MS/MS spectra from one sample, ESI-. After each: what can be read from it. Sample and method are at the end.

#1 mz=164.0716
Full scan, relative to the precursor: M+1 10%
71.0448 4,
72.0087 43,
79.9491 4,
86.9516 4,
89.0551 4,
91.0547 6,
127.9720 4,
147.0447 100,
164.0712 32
Phenylalanine, NC(Cc1ccccc1)C(=O)O; C9H11NO2, [M-H]-. No standard was run. Confidence 0.96. Retention time: 275 s. Energy setting: 35.
Possible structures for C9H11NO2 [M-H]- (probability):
- Phenylalanine, NC(Cc1ccccc1)C(=O)O (0.96)
- none of these (0.04)
Peaks:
- m/z 164.0712 C9H10NO2- (precursor)
- m/z 147.0447 C9H7O2- (loss of NH3)
- m/z 91.0547 C7H7- from *Cc1ccccc1
- m/z 72.0087 C2H2NO2- (loss of C7H8)

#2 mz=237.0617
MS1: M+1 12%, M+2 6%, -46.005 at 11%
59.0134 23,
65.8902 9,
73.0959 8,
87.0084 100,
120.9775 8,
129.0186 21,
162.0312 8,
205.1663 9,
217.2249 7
Composition C8H13O8-; not identified further. Confidence 0.99. Retention time: 297 s. Energy setting: 35.
Peaks:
- m/z 129.0186 C5H5O4-
- m/z 120.9775 C2HO6-
- m/z 87.0084 C3H3O3-
- m/z 59.0134 C2H3O2-

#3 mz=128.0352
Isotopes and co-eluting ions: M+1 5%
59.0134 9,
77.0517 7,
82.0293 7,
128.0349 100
Composition C5H6NO3-; not identified further. Confidence 0.98. Retention time: 270 s. Energy setting: 35.
Peaks:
- m/z 128.0349 C5H6NO3- (precursor)
- m/z 82.0293 C4H4NO- (loss of CH2O2)
- m/z 59.0134 C2H3O2- (loss of C3H3NO)

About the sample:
Sample origin: Vibrio cholerae
Acquired on: Thermo Fusion Orbitrap
Study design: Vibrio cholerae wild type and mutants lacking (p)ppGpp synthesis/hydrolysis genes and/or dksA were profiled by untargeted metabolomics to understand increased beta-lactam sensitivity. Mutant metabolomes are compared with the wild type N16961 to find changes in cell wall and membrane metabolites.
Sample metadata: strain: N16961 background; method: hilic neg; material: bacterial cells; sample source: Bacterial origin; factor: mutanat
Dataset: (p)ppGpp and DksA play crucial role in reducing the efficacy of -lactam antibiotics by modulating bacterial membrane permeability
